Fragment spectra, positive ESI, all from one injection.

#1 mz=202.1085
strong (>30%): 161.0822 [C8H9N4+ (C2H3N lost)]
medium (5-30%): 80.0383 93.0452 [C5H5N2+] 120.0558 [C6H6N3+ (C4H6N2 lost)] 122.0717 [C6H8N3+ (C4H4N2 lost)] 124.0871 [C6H10N3+ (C4H2N2 lost)] 162.0897 163.0982 [C8H11N4+ (C2HN lost)] 179.0929 202.1089 [C10H12N5+ precursor]
Result: Ion formula C10H12N5+; adduct and structure open. It comes off at 6.7 min.

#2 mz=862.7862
strong (>30%): 89.0602 95.0164 95.0870 133.0860 147.0473 563.5027 [C36H67O4+] 564.5031 577.5193 [C37H69O4+] 589.5191 [C38H69O4+] 590.5220
Result: Level 3: TG 51:2 | C54H100O6 | [M+NH4]+. It comes off at 6.7 min.

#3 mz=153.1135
strong (>30%): 111.0919 [C6H11N2+ (CH2N2 lost)] 112.0873 [C5H10N3+ (C2H3N lost)] 153.1133 [C7H13N4+ precursor]
medium (5-30%): 85.0766 [C4H9N2+ (C3H4N2 lost)] 95.0608 [C5H7N2+ (C2H6N2 lost)] 109.0763 [C6H9N2+ (CH4N2 lost)] 110.0716 [C5H8N3+ (C2H5N lost)] 111.0802 112.0509 136.0869 [C7H10N3+ (NH3 lost)]
Result: Ion formula C7H13N4+; adduct and structure open. It comes off at 6.8 min.

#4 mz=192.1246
strong (>30%): 110.0716 [C5H8N3+ (C4H6N2 lost)] 150.1024 [C8H12N3+ (CH2N2 lost)] 151.0976 [C7H11N4+ (C2H3N lost)] 192.1243 [C9H14N5+ precursor]
medium (5-30%): 109.0763 [C6H9N2+ (C3H5N3 lost)] 112.0873 [C5H10N3+ (C4H4N2 lost)] 133.0778 135.0444 136.0869 [C7H10N3+ (C2H4N2 lost)] 175.0975 [C9H11N4+ (NH3 lost)]
Result: Ion formula C9H14N5+; adduct and structure open. It comes off at 6.8 min.

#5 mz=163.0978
strong (>30%): 81.0453 [C4H5N2+ (C4H6N2 lost)] 82.0531 83.0245 122.0715 [C6H8N3+ (C2H3N lost)] 123.0794 [C6H9N3+•] 124.0875 [C6H10N3+ (C2HN lost)] 163.0977 [C8H11N4+ precursor]
medium (5-30%): 105.0338 136.0869 [C7H10N3+ (HCN lost)] 140.0818
Result: Ion formula C8H11N4+; adduct and structure open. It comes off at 6.8 min.

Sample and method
Source given for the study: environmental samples
Acquired on: Q-Exactive
Preparation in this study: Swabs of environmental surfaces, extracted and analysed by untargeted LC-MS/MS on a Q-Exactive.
Material: environmental swab
Setting: human habitat
Study: MS Human Habitat Group 2
